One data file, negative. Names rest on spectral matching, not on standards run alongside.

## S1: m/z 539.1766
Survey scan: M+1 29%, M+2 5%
(59.0139 95) C2H3O2- / (93.0346 64) C6H5O- / (107.0503 262) C7H7O-
(109.0295 128) C6H5O2- / (121.0294 117) C7H5O2- / (123.0451 66) C7H7O2-
(124.0166 71) / (125.0245 391) C6H5O3- / (134.0375 122) C8H6O2-•
(135.0453 999) C8H7O2- / (137.0611 99) C8H9O2- / (145.0295 87) C9H5O2-
(146.0371 97) / (150.0324 104) C8H6O3-• / (165.0553 63) C9H9O3-
(169.0145 360) C7H5O5- / (181.0510 186) C9H9O4- / (195.0664 126) C10H11O4-
(235.0612 108) C12H11O5- / (289.0716 147) C15H13O6- / (329.1030 101) C18H17O6-
(341.1039 53) C19H17O6-
Call: C25H31O13-; most likely C25H32O13 as [M-H]-. No structure assigned. tR 304 s. CE 60.

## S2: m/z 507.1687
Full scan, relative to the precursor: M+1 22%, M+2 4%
(59.0139 66) C2H3O2- / (68.9958 999) CH2NaO2- / (71.0139 46) C3H3O2-
(112.9857 437) C2H2NaO4-
Call: The ion is C19H32NaO14-. Another ion of the same compound would help confirm this. tR 306 s. CE 60.

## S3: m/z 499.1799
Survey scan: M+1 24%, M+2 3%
(68.9958 999) CH2NaO2- / (112.9857 461) C2H2NaO4-
Call: The ion is C21H32NaO12-. Another ion of the same compound would help confirm this. tR 299 s. CE 60.

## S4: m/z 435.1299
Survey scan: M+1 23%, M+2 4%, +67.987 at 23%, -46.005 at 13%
(143.0503 239) C10H7O- / (183.0817 49) C13H11O- / (185.0610 207) C12H9O2-
(227.0718 999) C14H11O3-
Call: [M+HCOO]-, C20H22O8, OCC1OC(Oc2cc(O)cc(C=Cc3ccc(O)cc3)c2)C(O)C(O)C1O, Piceid [level 2] Stereochemistry is not determined. (Stilbenes). tR 310 s. CE 60.

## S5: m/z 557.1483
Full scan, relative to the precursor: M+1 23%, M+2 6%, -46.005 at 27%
(68.9958 999) CF3- / (112.9857 422) C2F3O2- / (117.0345 47) C8H5O-
(145.0294 78) C9H5O2- / (443.1565 82)
Call: The ion is C22H28F3O13-. Another ion of the same compound would help confirm this. tR 297 s. CE 60.

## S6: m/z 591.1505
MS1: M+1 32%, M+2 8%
(81.0346 115) C5H5O- / (83.0139 232) C4H3O2- / (93.0346 107) C6H5O-
(95.0502 102) C6H7O- / (97.0296 129) C5H5O2- / (109.0295 719) C6H5O2-
(121.0296 110) C7H5O2- / (122.0376 112) C7H6O2-• / (123.0453 442) C7H7O2-
(125.0245 170) C6H5O3- / (137.0245 507) C7H5O3- / (139.0402 140) C7H7O3-
(149.0245 398) C8H5O3- / (151.0402 262) C8H7O3- / (159.0454 79) C10H7O2-
(187.0404 79) C11H7O3- / (203.0714 120) C12H11O3- / (215.0717 346) C13H11O3-
(245.0822 223) C14H13O4- / (257.0825 82) C15H13O4- / (289.0722 999) C15H13O6-
(301.0721 632) C16H13O6-
Call: The ion is C31H27O12-. Class: Flavonoids. tR 308 s. CE 60.

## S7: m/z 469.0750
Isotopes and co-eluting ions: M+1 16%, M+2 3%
(59.0139 417) C2H3O2- / (71.0139 340) C3H3O2- / (72.9932 50) C2HO3-
(73.0296 69) C3H5O2- / (75.0088 271) C2H3O3- / (78.9591 514) O3P-
(85.0296 201) C4H5O2- / (87.0088 92) C3H3O3- / (89.0244 65) C3H5O3-
(96.9602 149) / (96.9695 148) H2O4P- / (99.0088 120) C4H3O3-
(113.0246 211) C5H5O3- / (121.0296 999) C7H5O2- / (231.0517 69) C9H11O7-
(249.0619 755) C9H13O8- / (371.0986 387) C16H19O10- (H3PO4 lost)
Call: Ion C16H22O14P-; neutral C16H23O14P, RDBE 6; structure open. tR 307 s. CE 60.

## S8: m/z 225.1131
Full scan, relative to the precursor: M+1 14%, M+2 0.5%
(59.0139 999) C2H3O2- / (97.0659 42) C6H9O- / (225.1135 125) C12H17O4- precursor
Call: C12H17O4-; most likely C12H18O4 as [M-H]-. No structure assigned. tR 309 s. CE 60.
Chance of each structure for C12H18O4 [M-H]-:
- 12-hydroxyjasmonic acid, O=C(O)CC1CCC(=O)C1CC=CCCO (42%)
- 4'-hydroxyjasmonic acid, CC(O)C=CCC1C(=O)CCC1CC(=O)O (6%)
- not listed (52%)

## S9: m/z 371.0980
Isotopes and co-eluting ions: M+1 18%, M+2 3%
(59.0139 269) C2H3O2- / (71.0139 273) C3H3O2- / (72.9931 77) C2HO3-
(75.0088 235) C2H3O3- / (85.0296 195) C4H5O2- / (87.0088 96) C3H3O3-
(95.0139 50) C5H3O2- / (99.0089 116) C4H3O3- / (113.0245 197) C5H5O3-
(121.0296 999) C7H5O2- / (231.0511 59) C9H11O7- / (249.0619 508) C9H13O8-
(371.0983 64) C16H19O10- precursor
Call: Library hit: 6-(3-benzoyloxy-2-hydroxypropoxy)-3,4,5-trihydroxyoxane-2-carboxylic acid; C16H20O10; [M-H]-; C(OC(=O)c1ccccc1)C(O)COC1OC(C(=O)O)C(O)C(O)C1O. No standard was run, so an isomer is possible. (Organic oxygen compounds > Organooxygen compounds) Co-elutes with S7, which gives this ion as a fragment: possibly formed in the source. tR 306 s. CE 60.

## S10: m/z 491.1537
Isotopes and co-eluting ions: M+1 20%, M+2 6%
(78.9591 999) O3P- / (96.9697 635) H2O4P- / (121.0297 90) C7H5O2-
(249.0617 86) C9H13O8- / (371.0985 42) C16H19O10-
Call: The ion is best explained as C17H32O14P-. tR 307 s. CE 60.

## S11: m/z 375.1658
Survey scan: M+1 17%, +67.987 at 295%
(57.0346 118) C3H5O- / (59.0139 977) C2H3O2- / (63.0175 98)
(64.9425 138) / (71.0139 769) C3H3O2- / (85.0296 999) C4H5O2-
(89.0245 412) C3H5O3- / (101.0246 313) C4H5O3- / (103.0019 127)
(113.0248 197) C5H5O3- / (119.0349 197) C4H7O4- / (161.0458 377) C6H9O5-
(191.0193 125) C6H7O7- / (197.9694 139) / (242.7543 143)
(329.1590 230) / (351.1968 165)
Call: The ion is C17H27O9-. tR 298 s. CE 60.

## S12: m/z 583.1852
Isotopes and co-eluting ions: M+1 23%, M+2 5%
(68.9958 999) CH2NaO2- / (112.9857 649) C2H2NaO4-
Call: The ion is C21H36NaO17-. Another ion of the same compound would help confirm this. tR 306 s. CE 60.

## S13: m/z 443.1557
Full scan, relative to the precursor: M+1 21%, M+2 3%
(59.0139 117) C2H3O2- / (68.9958 49) / (71.0139 45) C3H3O2-
(117.0347 762) C8H5O- / (119.0503 151) C8H7O- / (145.0296 999) C9H5O2-
(163.0403 219) C9H7O3- / (443.1566 110) C20H27O11- precursor
Call: C20H27O11-; most likely C20H28O11 as [M-H]-. No structure assigned. Class: Fatty Acyls. tR 297 s. CE 60.

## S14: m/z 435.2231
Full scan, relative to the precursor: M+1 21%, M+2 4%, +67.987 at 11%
(57.0346 112) C3H5O- / (59.0140 651) C2H3O2- / (71.0140 999) C3H3O2-
(73.0295 330) C3H5O2- / (83.0141 158) C4H3O2- / (85.0297 453) C4H5O2-
(89.0245 275) C3H5O3- / (95.0140 116) C5H3O2- / (99.0088 97) C4H3O3-
(101.0245 728) C4H5O3- / (113.0244 489) C5H5O3- / (151.0042 133)
(161.0458 402) C6H9O5- / (166.0264 111) C8H6O4-• / (175.0406 165) C10H7O3-
(181.0502 92) C9H9O4- / (197.1554 165) C12H21O2- / (209.1545 103) C13H21O2-
(227.1655 768) C13H23O3- / (342.1125 143) / (357.1376 181)
(389.2174 113) C19H33O8- (CH2O2 lost)
Call: The ion is C20H35O10-. tR 302 s. CE 60.

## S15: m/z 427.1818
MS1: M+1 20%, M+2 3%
(59.0065 118) / (59.0138 691) C2H3O2- / (71.0138 560) C3H3O2-
(73.0294 268) C3H5O2- / (78.9591 244) / (83.0138 142) C4H3O2-
(85.0298 192) C4H5O2- / (85.0659 230) C5H9O- / (101.0245 519) C4H5O3-
(101.0611 225) C5H9O2- / (113.0250 204) C5H5O3- / (116.9148 163)
(131.0714 477) C6H11O3- / (161.0459 236) C6H9O5- / (235.1187 999) C10H19O6-
(249.1346 296) C11H21O6-
Call: Best ion formula, uncertain: C17H31O12-. tR 296 s. CE 60.

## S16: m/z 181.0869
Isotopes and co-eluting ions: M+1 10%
(68.9958 60) / (112.9856 30) / (122.0374 627) C7H6O2-•
(137.0606 28) C8H9O2- (C2H4O lost) / (181.0872 999) C10H13O3- precursor
Call: The ion is C10H13O3-. Class: Phenols. tR 298 s. CE 60.

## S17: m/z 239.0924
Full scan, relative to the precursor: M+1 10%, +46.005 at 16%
(59.0139 999) C2H3O2- / (93.0345 57) C6H5O- / (121.0296 350) C7H5O2-
(162.0686 73) / (164.0486 45) / (179.0714 431) C10H11O3- (C2H4O2 lost)
(195.1026 63) C11H15O3- (CO2 lost) / (239.0925 81) C12H15O5- precursor
Call: The ion is C12H15O5-. tR 304 s. CE 60.

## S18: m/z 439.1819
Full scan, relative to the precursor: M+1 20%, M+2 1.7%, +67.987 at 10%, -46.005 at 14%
(59.0139 999) C2H3O2- / (71.0139 372) C3H3O2- / (73.0296 323) C3H5O2-
(83.0140 43) C4H3O2- / (85.0296 186) C4H5O2- / (87.0088 113) C3H3O3-
(89.0246 290) C3H5O3- / (101.0245 394) C4H5O3- / (103.0401 134) C4H7O3-
(113.0245 78) C5H5O3- / (115.0402 72) C5H7O3- / (119.0351 150) C4H7O4-
(121.0296 125) C7H5O2- / (123.0090 40) / (125.0245 74) C6H5O3-
(131.0350 73) C5H7O4- / (143.0351 104) C6H7O4- / (163.0615 358) C6H11O5-
(205.0719 284) C8H13O6- / (249.0616 106) C9H13O8- / (371.0982 49)
Call: The ion is C18H31O12-. tR 305 s. CE 60.

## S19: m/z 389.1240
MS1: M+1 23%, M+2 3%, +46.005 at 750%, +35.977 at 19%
(117.0347 42) / (143.0503 356) C10H7O- / (159.0816 47) C11H11O-
(182.0739 42) / (183.0818 52) C13H11O- / (185.0610 237) C12H9O2-
(225.0561 41) C14H9O3- / (227.0717 999) C14H11O3-
Call: Neutral formula C20H22O8 ([M-H]-); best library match Piceid, SMILES c1c(O)cc(OC2OC(CO)C(O)C(O)C2O)cc1C=Cc1ccc(O)cc1. A positional isomer or stereoisomer could give the same spectrum. (Phenylpropanoids and polyketides > Stilbenes). tR 311 s. CE 60.

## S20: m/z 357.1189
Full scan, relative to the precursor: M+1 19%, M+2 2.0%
(123.0090 63) / (124.0169 73) / (152.0480 81)
(179.0349 48) C9H7O4- / (180.0431 999) C9H8O4-• / (195.0664 540) C10H11O4-
Call: C16H21O9-; most likely C16H22O9 as [M-H]-. No structure assigned. Class: Organooxygen compounds. tR 300 s. CE 60.

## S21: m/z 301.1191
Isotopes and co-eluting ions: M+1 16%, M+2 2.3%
(117.0585 60) / (160.0406 246) C9H6NO2- / (161.0485 999) C9H7NO2-•
(162.0561 95) C9H8NO2- / (193.0382 49) / (271.1092 123) C15H15N2O3- (CH2O lost)
(283.1092 309) C16H15N2O3- (H2O lost)
Call: Best ion formula, uncertain: C16H17N2O4-. tR 312 s. CE 60.
Chance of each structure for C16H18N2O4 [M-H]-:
- Cc1ncc(CO)c(C2NCCc3cc(O)c(O)cc32)c1O (16%)
- not listed (84%)

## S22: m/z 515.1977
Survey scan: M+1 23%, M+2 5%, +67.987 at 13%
(59.0139 999) C2H3O2- / (71.0139 278) C3H3O2- / (73.0295 230) C3H5O2-
(83.0139 68) C4H3O2- / (85.0296 167) C4H5O2- / (89.0245 130) C3H5O3-
(101.0245 211) C4H5O3- / (113.0245 96) C5H5O3- / (119.0350 89) C4H7O4-
(135.0664 133) C5H11O4- / (139.0402 63) C7H7O3- / (161.0458 42) C6H9O5-
(177.0770 58) C7H13O5- / (201.0772 94) C9H13O5- / (279.1087 305) C11H19O8-
(297.1193 283) C11H21O9- / (339.1304 42) C13H23O10-
Call: The ion is C20H35O15-. tR 304 s. CE 60.

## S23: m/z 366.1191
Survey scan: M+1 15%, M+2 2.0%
(59.0139 294) C2H3O2- / (71.0139 102) C3H3O2- / (116.0506 152) C8H6N-
(142.0663 999) C10H8N- / (158.0614 103) C10H8NO- / (186.0562 360) C11H8NO2-
(204.0668 189) C11H10NO3- / (366.1198 142) C17H20NO8- precursor
Call: C17H20NO8-; most likely C17H21NO8 as [M-H]-. No structure assigned. Class: Indoles and derivatives. tR 304 s. CE 60.
Chance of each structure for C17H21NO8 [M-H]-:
- O=C(O)C(Cc1c[nH]c2ccccc12)OC1OC(CO)C(O)C(O)C1O (in silico) (22%)
- O=C(OC1OC(CO)C(O)C(O)C1O)C(O)Cc1cc2ccccc2[nH]1 (5%)
- not listed (73%)

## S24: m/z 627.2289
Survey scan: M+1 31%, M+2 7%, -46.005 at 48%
(59.0139 746) C2H3O2- / (71.0140 396) C3H3O2- / (85.0295 123) C4H5O2-
(89.0245 168) C3H5O3- / (101.0246 304) C4H5O3- / (113.0245 119) C5H5O3-
(123.0088 249) / (124.0168 93) / (138.0321 279) C7H6O3-•
(153.0557 208) C8H9O3- / (233.0821 116) C13H13O4- / (358.1057 106) C19H18O7-•
(359.1136 136) C19H19O7- / (371.1134 166) C20H19O7- / (373.1314 122)
(386.1389 136) / (401.1635 164) / (404.1481 224) C21H24O8-•
(405.1578 137) / (419.1714 999) C22H27O8- / (566.1938 93)
(581.2259 494) C28H37O13- (CH2O2 lost)
Call: The ion is C29H39O15-. tR 311 s. CE 60.

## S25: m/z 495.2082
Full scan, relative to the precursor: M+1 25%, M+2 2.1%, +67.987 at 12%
(57.0345 187) C3H5O- / (59.0139 619) C2H3O2- / (68.9958 732)
(71.0139 496) C3H3O2- / (73.0296 125) C3H5O2- / (85.0296 150) C4H5O2-
(89.0246 291) C3H5O3- / (93.0345 90) C6H5O- / (101.0244 297) C4H5O3-
(112.9857 437) / (119.0353 76) C4H7O4- / (121.0506 138) C4H9O4-
(125.0610 79) C7H9O2- / (137.0245 178) C7H5O3- / (150.0324 131) C8H6O3-•
(161.0457 185) C6H9O5- / (179.0562 93) C6H11O6- / (183.1028 999) C10H15O3-
(260.9055 58) / (281.0680 137) / (283.1037 820) C10H19O9-
(432.0698 68)
Call: C21H35O13-; most likely C20H34O11 as [M+HCOO]-. No structure assigned. tR 312 s. CE 60.

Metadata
Source: Quercus ilex
Acquired on: Thermo Q Exactive Orbitrap
Method: negative mode
Time: day 12
Treatment: control (watered, not inoculated)
Material: leaf
Sample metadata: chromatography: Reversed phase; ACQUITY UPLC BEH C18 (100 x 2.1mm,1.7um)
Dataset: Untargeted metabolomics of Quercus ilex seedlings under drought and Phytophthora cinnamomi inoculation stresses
